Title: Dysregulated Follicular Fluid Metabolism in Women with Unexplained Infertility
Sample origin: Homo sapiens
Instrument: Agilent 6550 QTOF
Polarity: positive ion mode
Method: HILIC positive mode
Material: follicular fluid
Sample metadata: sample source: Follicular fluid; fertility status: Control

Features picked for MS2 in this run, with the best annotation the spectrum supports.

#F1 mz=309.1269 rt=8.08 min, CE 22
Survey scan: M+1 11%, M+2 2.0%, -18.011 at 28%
strong (>30%): 130.048 [C5H8NO3+] 208.059 [C10H10NO4+] 261.084
medium (5-30%): 142.048 [C6H8NO3+] 144.062 147.075 [C5H11N2O3+] 162.052 192.064 [C10H10NO3+] 209.063 210.072 225.085 [C10H13N2O4+ loss of CH8O4] 238.069 [C11H12NO5+ loss of H9NO3] 256.077 273.105 [C11H17N2O6+ loss of 2 H2O]
Annotation?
Ion C11H21N2O8+, likely [M+H]+ of C11H20N2O8; structure open.
Structure candidates for C11H20N2O8 [M+H]+, most likely first: 41% NC(=O)CCC(NCC(=O)C(O)C(O)C(O)CO)C(=O)O; 59% other

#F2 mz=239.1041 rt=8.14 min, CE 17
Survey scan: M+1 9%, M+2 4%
strong (>30%): 239.104 [C8H19N2O4S+ (precursor)]
medium (5-30%): 112.098 131.116 [C6H15N2O+] 152.036 [C4H10NO3S+ loss of C4H9NO]
weak (<5%): 108.009 120.008 128.094 132.122 143.116 [C7H15N2O+ loss of CH4O3S] 164.036 [C5H10NO3S+ loss of C3H9NO] 192.053 221.092 235.060 237.087
What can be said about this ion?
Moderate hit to 4-(2-Hydroxyethyl)-1-piperazineethanesulfonic acid, O=S(=O)([O-])CCN1CC[NH+](CCO)CC1; C8H18N2O4S as [M+H]+. The formula is firmer than the structure. Belongs to Organoheterocyclic compounds > Diazinanes.

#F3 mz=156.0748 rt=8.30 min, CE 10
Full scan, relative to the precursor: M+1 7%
strong (>30%): 110.070 [C5H8N3+ histidine immonium] 156.075 [C6H10N3O2+ (precursor)]
medium (5-30%): 103.019 111.041 111.070 115.019 116.999 129.034 131.014 141.035
weak (<5%): 101.003 113.003 117.999 131.049
Annotation?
Best structure, with high confidence: histidine, NC(Cc1c[nH]cn1)C(=O)O (C6H9N3O2, [M+H]+). Class: Carboxylic acids and derivatives.
Structure candidates for C6H9N3O2 [M+H]+, most likely first: 92% histidine, NC(Cc1c[nH]cn1)C(=O)O; 8% other
